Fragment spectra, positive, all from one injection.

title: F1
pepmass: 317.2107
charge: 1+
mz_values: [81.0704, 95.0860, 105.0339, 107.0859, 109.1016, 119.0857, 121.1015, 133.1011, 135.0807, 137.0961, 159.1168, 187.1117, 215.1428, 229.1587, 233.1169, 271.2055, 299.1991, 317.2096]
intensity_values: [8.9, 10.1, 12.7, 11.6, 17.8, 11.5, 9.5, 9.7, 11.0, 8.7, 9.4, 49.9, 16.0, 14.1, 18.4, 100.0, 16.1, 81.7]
Assigned ions: 271.2055 C19H27O+, 215.1428 C15H19O+, 187.1117 C13H15O+, 119.0857 C9H11+, 109.1016 C8H13+, 107.0859 C8H11+. Level 3: related to the [M+H]+ ion of pinusolidic acid, C=C1CCC2C(C)(C(=O)O)CCCC2(C)C1CCC1=CCOC1=O, with -O (-15.9949 Da). Formula C20H28O3, [M+H]+. The formula is firmer than the structure. Elutes at 9.4 min.

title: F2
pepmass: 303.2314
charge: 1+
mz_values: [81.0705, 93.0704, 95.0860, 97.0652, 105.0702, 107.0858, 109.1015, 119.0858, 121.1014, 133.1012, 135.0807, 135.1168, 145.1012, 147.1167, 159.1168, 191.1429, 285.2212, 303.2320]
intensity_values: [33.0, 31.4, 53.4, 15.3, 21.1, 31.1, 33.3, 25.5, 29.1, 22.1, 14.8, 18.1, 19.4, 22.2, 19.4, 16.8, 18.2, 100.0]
The ion is C20H31O2+. Estimated probability 1.00. Elutes at 9.6 min.

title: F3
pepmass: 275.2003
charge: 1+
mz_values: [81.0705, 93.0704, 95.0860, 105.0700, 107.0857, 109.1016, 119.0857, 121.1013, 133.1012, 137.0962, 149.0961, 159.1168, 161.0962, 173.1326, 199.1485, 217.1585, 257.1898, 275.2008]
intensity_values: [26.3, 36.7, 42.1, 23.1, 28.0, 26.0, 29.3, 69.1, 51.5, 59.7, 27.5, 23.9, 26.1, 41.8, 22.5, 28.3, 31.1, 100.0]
The ion is C18H27O2+. Estimated probability 1.00. Elutes at 9.7 min.

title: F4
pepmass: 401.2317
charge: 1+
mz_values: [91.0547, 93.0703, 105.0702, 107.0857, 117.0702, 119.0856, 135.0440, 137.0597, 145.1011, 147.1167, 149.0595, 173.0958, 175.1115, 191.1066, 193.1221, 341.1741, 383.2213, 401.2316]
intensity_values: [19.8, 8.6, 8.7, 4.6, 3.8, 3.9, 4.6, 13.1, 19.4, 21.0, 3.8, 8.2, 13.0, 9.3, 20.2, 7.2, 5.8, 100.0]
Fragments: 193.1221 C12H17O2+, 147.1167 C11H15+, 91.0547 C7H7+. The ion is C24H33O5+. Estimated probability 1.00. Elutes at 9.7 min.

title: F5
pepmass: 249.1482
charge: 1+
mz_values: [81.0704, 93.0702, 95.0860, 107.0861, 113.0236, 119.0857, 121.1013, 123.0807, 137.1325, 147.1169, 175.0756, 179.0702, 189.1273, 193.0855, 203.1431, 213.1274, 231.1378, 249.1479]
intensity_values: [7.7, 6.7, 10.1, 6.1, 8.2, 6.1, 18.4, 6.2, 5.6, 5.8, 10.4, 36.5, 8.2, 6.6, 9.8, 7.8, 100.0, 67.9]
Fragments: 231.1378 C15H19O2+, 179.0702 C10H11O3+, 175.0756 C11H11O2+, 121.1013 C9H13+. Ion C15H21O3+, likely [M+H]+ of C15H20O3; structure open. Estimated probability 0.77. Elutes at 9.7 min.

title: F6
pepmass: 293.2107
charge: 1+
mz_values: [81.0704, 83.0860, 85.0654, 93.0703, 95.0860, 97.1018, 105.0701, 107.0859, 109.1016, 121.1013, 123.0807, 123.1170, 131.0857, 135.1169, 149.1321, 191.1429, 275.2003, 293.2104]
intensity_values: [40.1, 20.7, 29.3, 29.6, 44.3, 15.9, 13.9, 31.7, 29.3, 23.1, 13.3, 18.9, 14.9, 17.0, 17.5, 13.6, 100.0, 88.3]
The ion is C18H29O3+. Estimated probability 1.00. Elutes at 9.7 min.

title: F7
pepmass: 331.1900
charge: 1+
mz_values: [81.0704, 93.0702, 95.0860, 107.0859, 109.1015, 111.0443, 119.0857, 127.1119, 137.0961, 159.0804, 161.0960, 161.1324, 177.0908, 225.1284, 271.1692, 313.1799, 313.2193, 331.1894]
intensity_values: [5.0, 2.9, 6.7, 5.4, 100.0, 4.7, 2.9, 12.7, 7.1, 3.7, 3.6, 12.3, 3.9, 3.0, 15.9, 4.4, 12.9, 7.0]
Main product ions: 271.1692 C18H23O2+, 127.1119 C8H15O+, 109.1015 C8H13+. The ion is C20H27O4+. Estimated probability 0.99. Elutes at 9.7 min.

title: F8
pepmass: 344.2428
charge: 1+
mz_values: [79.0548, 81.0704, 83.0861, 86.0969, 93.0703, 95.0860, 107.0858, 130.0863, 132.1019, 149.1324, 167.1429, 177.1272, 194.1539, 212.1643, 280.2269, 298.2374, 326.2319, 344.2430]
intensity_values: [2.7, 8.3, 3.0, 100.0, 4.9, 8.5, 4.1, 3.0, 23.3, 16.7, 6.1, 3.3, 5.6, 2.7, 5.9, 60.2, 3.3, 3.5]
Fragment formulas: 298.2374 C17H32NO3+, 132.1019 C6H14NO2+, 86.0969 C5H12N+. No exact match. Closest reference: 3-hydroxydecanoyl leucine, CCCCCCCC(O)CC(=O)NC(CC(C)C)C(=O)O ([M+H]+ 302.2326), shifted by +42.0106 (+C2H2O). Ion C18H34NO5+, neutral C18H33NO5. The link is tentative. Elutes at 9.8 min.

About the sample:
Source given for the study: environmental samples
Mass spectrometer: Q Exactive
Preparation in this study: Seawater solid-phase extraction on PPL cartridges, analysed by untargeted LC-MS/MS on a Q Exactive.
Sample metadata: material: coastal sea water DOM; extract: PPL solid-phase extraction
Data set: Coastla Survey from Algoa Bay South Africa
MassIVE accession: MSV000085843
